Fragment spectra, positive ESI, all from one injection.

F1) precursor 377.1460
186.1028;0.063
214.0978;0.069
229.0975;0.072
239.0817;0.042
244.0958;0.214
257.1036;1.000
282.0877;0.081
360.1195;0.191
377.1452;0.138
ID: Composition C17H21N4O6+; not identified further. (p = 1.00). RT = 5.3 min.
Annotated peaks: 186.1028 C11H12N3+ | 214.0978 C12H12N3O+ | 229.0975 C13H13N2O2+ | 239.0817 C14H11N2O2+ | 244.0958 C12H12N4O2+• | 257.1036 C13H13N4O2+ | 282.0877 C15H12N3O3+ (loss of C2H9NO3) | 360.1195 C17H18N3O6+ (loss of NH3) | 377.1452 C17H21N4O6+ (precursor)

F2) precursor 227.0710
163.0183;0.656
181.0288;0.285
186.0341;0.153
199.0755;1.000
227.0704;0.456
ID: Tentative composition C14H11O3+. (p = 0.87). RT = 5.4 min.
Chance of each structure for C14H10O3 [M+H]+: Dithranol, O=C1c2c(O)cccc2Cc2cccc(O)c21, p=0.42 | other, p=0.58
Annotated peaks: 199.0755 C13H11O2+ (loss of CO) | 227.0704 C14H11O3+ (precursor)

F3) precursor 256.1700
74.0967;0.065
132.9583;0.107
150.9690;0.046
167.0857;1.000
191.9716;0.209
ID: Composition C17H22NO+; not identified further. Class: Benzene and substituted derivatives. (p = 0.99). RT = 5.8 min.
Annotated peaks: 74.0967 C4H12N+ | 167.0857 C13H11+ (loss of C4H11NO)

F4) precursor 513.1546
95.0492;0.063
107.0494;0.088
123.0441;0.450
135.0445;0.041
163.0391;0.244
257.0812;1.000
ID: Composition C30H25O8+; not identified further. (p = 0.91). RT = 6.8 min.
Annotated peaks: 95.0492 C6H7O+ | 107.0494 C7H7O+ | 123.0441 C7H7O2+ | 135.0445 C8H7O2+ | 163.0391 C9H7O3+ | 257.0812 C15H13O4+

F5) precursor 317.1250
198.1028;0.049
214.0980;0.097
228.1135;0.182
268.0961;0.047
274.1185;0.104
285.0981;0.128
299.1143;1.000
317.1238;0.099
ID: Likely formula C15H16N4O4 ([M+H]+, ion C15H17N4O4+). (p = 0.97). RT = 5.3 min.
Annotated peaks: 198.1028 C12H12N3+ | 214.0980 C12H12N3O+ | 228.1135 C13H14N3O+ (loss of C2H3NO3) | 274.1185 C14H16N3O3+ (loss of HNCO) | 285.0981 C14H13N4O3+ (loss of CH4O) | 299.1143 C15H15N4O3+ (loss of H2O) | 317.1238 C15H17N4O4+ (precursor)

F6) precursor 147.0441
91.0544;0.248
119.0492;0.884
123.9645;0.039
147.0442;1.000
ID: Composition C9H7O2+; not identified further. (p = 1.00). RT = 4.8 min.
Annotated peaks: 91.0544 C7H7+ (loss of C2O2) | 119.0492 C8H7O+ (loss of CO) | 147.0442 C9H7O2+ (precursor)

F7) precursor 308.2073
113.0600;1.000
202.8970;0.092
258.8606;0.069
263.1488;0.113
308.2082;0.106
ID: Composition C14H30NO6+; not identified further. (p = 0.98). RT = 5.4 min.
Annotated peaks: 113.0600 C6H9O2+ | 263.1488 C12H23O6+ (loss of C2H7N) | 308.2082 C14H30NO6+ (precursor)

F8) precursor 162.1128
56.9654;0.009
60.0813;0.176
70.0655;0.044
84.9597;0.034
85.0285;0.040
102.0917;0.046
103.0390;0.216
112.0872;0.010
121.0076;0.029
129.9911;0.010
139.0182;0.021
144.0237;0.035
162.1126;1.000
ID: Composition C7H16NO3+; not identified further. (p = 1.00). RT = 0.6 min.
Annotated peaks: 60.0813 C3H10N+ | 70.0655 C4H8N+ (loss of C3H8O3) | 85.0285 C4H5O2+ (loss of C3H11NO) | 102.0917 C5H12NO+ (loss of C2H4O2) | 103.0390 C4H7O3+ (loss of C3H9N) | 162.1126 C7H16NO3+ (precursor)

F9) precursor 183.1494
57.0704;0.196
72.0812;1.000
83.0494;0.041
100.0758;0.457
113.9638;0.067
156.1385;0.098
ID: Composition C10H19N2O+; not identified further. (p = 1.00). RT = 5.8 min.
Annotated peaks: 57.0704 C4H9+ | 72.0812 C4H10N+ | 83.0494 C5H7O+ | 100.0758 C5H10NO+ (loss of C5H9N) | 156.1385 C9H18NO+ (loss of HCN)

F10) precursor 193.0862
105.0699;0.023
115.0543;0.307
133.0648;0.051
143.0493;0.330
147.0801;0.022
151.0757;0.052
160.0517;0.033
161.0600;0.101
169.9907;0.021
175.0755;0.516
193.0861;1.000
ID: Composition C11H13O3+; not identified further. (p = 1.00). RT = 6.1 min.
Annotated peaks: 105.0699 C8H9+ (loss of C3H4O3) | 115.0543 C9H7+ (loss of C2H6O3) | 133.0648 C9H9O+ (loss of C2H4O2) | 143.0493 C10H7O+ (loss of CH6O2) | 147.0801 C10H11O+ (loss of CH2O2) | 151.0757 C9H11O2+ (loss of C2H2O) | 161.0600 C10H9O2+ (loss of CH4O) | 175.0755 C11H11O2+ (loss of H2O) | 193.0861 C11H13O3+ (precursor)

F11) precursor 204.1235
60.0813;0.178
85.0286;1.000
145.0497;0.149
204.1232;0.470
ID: Composition C9H18NO4+; not identified further. (p = 1.00). RT = 0.6 min.
Annotated peaks: 60.0813 C3H10N+ | 85.0286 C4H5O2+ | 145.0497 C6H9O4+ (loss of C3H9N) | 204.1232 C9H18NO4+ (precursor)

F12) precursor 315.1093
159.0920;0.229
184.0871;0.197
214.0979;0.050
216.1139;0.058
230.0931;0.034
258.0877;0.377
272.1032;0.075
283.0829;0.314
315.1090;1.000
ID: Likely formula C15H14N4O4 ([M+H]+, ion C15H15N4O4+). (p = 0.97). RT = 5.6 min.
Annotated peaks: 159.0920 C10H11N2+ | 184.0871 C11H10N3+ | 214.0979 C12H12N3O+ | 216.1139 C12H14N3O+ (loss of C3HNO3) | 230.0931 C12H12N3O2+ (loss of C3H3NO2) | 258.0877 C13H12N3O3+ (loss of C2H3NO) | 272.1032 C14H14N3O3+ (loss of HNCO) | 283.0829 C14H11N4O3+ (loss of CH4O) | 315.1090 C15H15N4O4+ (precursor)

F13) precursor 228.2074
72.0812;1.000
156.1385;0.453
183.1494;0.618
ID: Composition C12H26N3O+; not identified further. (p = 0.92). RT = 5.9 min.
Annotated peaks: 72.0812 C4H10N+ | 156.1385 C9H18NO+ (loss of C3H8N2) | 183.1494 C10H19N2O+ (loss of C2H7N)

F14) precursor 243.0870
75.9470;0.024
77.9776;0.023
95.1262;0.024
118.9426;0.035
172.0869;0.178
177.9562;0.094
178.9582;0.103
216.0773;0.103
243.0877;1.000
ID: Unassigned. RT = 4.4 min

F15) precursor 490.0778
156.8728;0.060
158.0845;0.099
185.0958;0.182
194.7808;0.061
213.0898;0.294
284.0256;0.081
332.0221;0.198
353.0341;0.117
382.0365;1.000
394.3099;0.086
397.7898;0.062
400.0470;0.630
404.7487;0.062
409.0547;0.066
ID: No confident match or formula. RT = 4.4 min

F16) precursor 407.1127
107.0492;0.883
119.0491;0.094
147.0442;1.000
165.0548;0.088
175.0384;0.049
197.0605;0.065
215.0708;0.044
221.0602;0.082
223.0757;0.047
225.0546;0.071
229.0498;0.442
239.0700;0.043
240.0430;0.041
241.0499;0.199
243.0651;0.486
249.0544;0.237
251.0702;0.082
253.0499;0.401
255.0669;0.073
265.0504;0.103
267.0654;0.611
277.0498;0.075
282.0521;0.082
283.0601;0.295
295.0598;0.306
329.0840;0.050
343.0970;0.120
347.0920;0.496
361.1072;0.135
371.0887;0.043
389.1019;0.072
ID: Likely formula C23H18O7 ([M+H]+, ion C23H19O7+). (p = 0.94). RT = 6.2 min.
Annotated peaks: 107.0492 C7H7O+ | 119.0491 C8H7O+ | 147.0442 C9H7O2+ | 165.0548 C9H9O3+ | 175.0384 C10H7O3+ | 197.0605 C13H9O2+ | 215.0708 C13H11O3+ | 221.0602 C15H9O2+ | 223.0757 C15H11O2+ | 225.0546 C14H9O3+ | 229.0498 C13H9O4+ | 239.0700 C15H11O3+ | 241.0499 C14H9O4+ | 243.0651 C14H11O4+ | 249.0544 C16H9O3+ | 251.0702 C16H11O3+ | 253.0499 C15H9O4+ | 265.0504 C16H9O4+ | 267.0654 C16H11O4+ | 277.0498 C17H9O4+ | 283.0601 C16H11O5+ | 295.0598 C17H11O5+ | 343.0970 C22H15O4+ (loss of CH2O2 + H2O) | 347.0920 C21H15O5+ (loss of C2H4O2) | 361.1072 C22H17O5+ (loss of CH2O2) | 389.1019 C23H17O6+ (loss of H2O)

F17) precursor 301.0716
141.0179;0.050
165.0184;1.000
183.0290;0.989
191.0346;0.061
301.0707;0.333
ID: Composition C16H13O6+; not identified further. (p = 1.00). RT = 7.3 min.
Annotated peaks: 141.0179 C6H5O4+ | 165.0184 C8H5O4+ | 183.0290 C8H7O5+ | 191.0346 C10H7O4+ | 301.0707 C16H13O6+ (precursor)

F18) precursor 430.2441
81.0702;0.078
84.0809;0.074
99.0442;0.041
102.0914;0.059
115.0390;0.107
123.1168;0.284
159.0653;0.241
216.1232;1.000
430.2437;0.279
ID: Composition C21H36NO8+; not identified further. (p = 0.99). RT = 4.6 min.
Annotated peaks: 81.0702 C6H9+ | 84.0809 C5H10N+ | 99.0442 C5H7O2+ | 102.0914 C5H12NO+ | 115.0390 C5H7O3+ | 123.1168 C9H15+ | 159.0653 C7H11O4+ | 216.1232 C10H18NO4+ | 430.2437 C21H36NO8+ (precursor)

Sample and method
Organism: Slackia equolifaciens
Mass spectrometer: Q Exactive
Study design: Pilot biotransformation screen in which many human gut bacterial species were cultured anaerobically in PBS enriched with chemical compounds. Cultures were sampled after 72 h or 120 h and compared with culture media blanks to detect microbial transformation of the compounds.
Extract: methanol-water 1:1
Setting: anaerobic
Medium: PBS 1x enriched with chemical compounds
Method: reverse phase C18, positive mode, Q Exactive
Time: 120 h
Material: bacterial culture
Project: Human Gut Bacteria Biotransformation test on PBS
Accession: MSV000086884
